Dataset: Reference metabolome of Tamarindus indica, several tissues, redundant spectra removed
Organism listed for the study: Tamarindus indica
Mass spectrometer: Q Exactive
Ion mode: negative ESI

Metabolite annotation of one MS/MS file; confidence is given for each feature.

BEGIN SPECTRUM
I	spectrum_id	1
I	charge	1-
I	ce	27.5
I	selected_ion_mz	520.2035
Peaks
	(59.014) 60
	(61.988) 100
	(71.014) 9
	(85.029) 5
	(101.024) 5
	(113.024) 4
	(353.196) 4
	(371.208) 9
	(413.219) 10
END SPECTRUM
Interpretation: The ion is best explained as C22H34NO13-.
Peaks: 59.014: C2H3O2-; 71.014: C3H3O2-; 85.029: C4H5O2-; 101.024: C4H5O3-; 371.208: C19H31O7-; 413.219: C21H33O8-

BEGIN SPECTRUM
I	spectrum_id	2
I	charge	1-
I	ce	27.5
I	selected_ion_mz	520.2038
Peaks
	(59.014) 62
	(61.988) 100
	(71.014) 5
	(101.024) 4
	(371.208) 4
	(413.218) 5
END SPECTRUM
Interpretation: The ion is best explained as C22H34NO13-.
Peaks: 59.014: C2H3O2-; 71.014: C3H3O2-; 371.208: C19H31O7-; 413.218: C21H33O8-

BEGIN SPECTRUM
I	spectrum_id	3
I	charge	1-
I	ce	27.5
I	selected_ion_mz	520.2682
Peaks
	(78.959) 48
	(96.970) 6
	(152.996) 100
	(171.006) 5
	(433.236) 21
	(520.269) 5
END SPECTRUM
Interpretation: Ion C24H43NO9P-, likely [M-H]- of C24H44NO9P; structure open. Likely class: Glycerophospholipids.
Peaks: 78.959: O3P-; 96.970: H2O4P-; 152.996: C3H6O5P-; 171.006: C3H8O6P-; 433.236: C21H38O7P- (C3H5NO2 lost); 520.269: precursor

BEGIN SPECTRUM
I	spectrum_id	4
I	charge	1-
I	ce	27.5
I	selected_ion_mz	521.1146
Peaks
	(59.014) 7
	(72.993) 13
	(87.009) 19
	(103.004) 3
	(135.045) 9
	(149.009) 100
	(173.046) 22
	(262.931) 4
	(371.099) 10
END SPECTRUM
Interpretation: Best ion formula, uncertain: C20H25O16-.
Peaks: 59.014: C2H3O2-; 72.993: C2HO3-; 87.009: C3H3O3-; 135.045: C8H7O2-; 149.009: C4H5O6-; 173.046: C7H9O5-; 371.099: C16H19O10-

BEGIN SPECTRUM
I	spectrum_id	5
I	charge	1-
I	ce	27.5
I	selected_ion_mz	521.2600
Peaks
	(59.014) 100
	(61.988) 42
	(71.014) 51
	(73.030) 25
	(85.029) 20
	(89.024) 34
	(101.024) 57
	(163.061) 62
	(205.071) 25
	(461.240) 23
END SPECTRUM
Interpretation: Ion formula C24H41O12-; adduct and structure open.
Peaks: 59.014: C2H3O2-; 71.014: C3H3O2-; 73.030: C3H5O2-; 85.029: C4H5O2-; 89.024: C3H5O3-; 101.024: C4H5O3-; 163.061: C6H11O5-; 205.071: C8H13O6-; 461.240: C22H37O10- (C2H4O2 lost)

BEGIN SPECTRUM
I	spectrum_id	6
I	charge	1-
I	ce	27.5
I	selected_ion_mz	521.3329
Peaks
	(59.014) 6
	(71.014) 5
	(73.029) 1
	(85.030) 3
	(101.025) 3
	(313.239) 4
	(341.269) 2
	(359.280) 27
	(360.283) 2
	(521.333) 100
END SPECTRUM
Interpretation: Ion formula C26H49O10-; adduct and structure open.
Peaks: 59.014: C2H3O2-; 71.014: C3H3O2-; 73.029: C3H5O2-; 85.030: C4H5O2-; 101.025: C4H5O3-; 313.239: C18H33O4-; 359.280: C20H39O5-; 521.333: precursor

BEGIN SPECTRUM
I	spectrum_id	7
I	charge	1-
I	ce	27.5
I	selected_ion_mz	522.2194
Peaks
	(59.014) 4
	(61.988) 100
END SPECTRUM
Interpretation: Formula only (level 4): ion C22H36NO13-; adduct uncertain.
Peaks: 59.014: C2H3O2-

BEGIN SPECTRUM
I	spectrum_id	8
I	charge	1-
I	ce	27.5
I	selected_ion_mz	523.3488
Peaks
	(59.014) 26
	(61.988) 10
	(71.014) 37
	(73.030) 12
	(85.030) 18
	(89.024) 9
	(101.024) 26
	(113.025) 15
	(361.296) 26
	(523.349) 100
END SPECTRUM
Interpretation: Ion formula C26H51O10-; adduct and structure open.
Peaks: 59.014: C2H3O2-; 71.014: C3H3O2-; 73.030: C3H5O2-; 85.030: C4H5O2-; 89.024: C3H5O3-; 101.024: C4H5O3-; 113.025: C5H5O3-; 361.296: C20H41O5-; 523.349: precursor

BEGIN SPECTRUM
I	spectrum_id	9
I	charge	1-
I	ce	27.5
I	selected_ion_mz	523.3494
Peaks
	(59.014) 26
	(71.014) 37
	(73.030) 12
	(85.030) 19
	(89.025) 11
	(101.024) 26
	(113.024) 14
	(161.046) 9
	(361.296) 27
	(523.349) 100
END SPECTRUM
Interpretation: Ion formula C26H51O10-; adduct and structure open. Likely class: Fatty Acyls.
Peaks: 59.014: C2H3O2-; 71.014: C3H3O2-; 73.030: C3H5O2-; 85.030: C4H5O2-; 89.025: C3H5O3-; 101.024: C4H5O3-; 113.024: C5H5O3-; 161.046: C6H9O5-; 361.296: C20H41O5-; 523.349: precursor

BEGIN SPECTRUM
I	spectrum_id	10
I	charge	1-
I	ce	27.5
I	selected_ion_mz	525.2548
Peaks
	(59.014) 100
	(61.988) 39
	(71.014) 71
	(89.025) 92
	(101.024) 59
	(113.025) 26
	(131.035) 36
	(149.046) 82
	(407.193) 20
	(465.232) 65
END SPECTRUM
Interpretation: Ion formula C23H41O13-; adduct and structure open.
Peaks: 59.014: C2H3O2-; 71.014: C3H3O2-; 89.025: C3H5O3-; 101.024: C4H5O3-; 113.025: C5H5O3-; 131.035: C5H7O4-; 149.046: C5H9O5-; 407.193: C18H31O10-

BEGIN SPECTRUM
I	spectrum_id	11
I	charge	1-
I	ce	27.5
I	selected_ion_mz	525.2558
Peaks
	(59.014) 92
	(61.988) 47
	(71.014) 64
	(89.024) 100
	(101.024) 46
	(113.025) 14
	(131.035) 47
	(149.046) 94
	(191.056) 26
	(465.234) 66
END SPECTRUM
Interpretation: Ion formula C23H41O13-; adduct and structure open.
Peaks: 59.014: C2H3O2-; 71.014: C3H3O2-; 89.024: C3H5O3-; 101.024: C4H5O3-; 113.025: C5H5O3-; 131.035: C5H7O4-; 149.046: C5H9O5-; 191.056: C7H11O6-; 465.234: C21H37O11- (C2H4O2 lost)

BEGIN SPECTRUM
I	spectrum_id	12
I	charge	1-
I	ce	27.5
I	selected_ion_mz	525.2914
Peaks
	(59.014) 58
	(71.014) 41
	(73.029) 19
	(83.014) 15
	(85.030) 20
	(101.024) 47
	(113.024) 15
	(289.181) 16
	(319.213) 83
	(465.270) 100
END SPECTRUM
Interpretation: Ion C24H45O12-, likely [M+CH3COO]- of C22H42O10; structure open.
Peaks: 59.014: C2H3O2-; 71.014: C3H3O2-; 73.029: C3H5O2-; 83.014: C4H3O2-; 85.030: C4H5O2-; 101.024: C4H5O3-; 113.024: C5H5O3-; 319.213: C16H31O6-; 465.270: C22H41O10- (C2H4O2 lost)
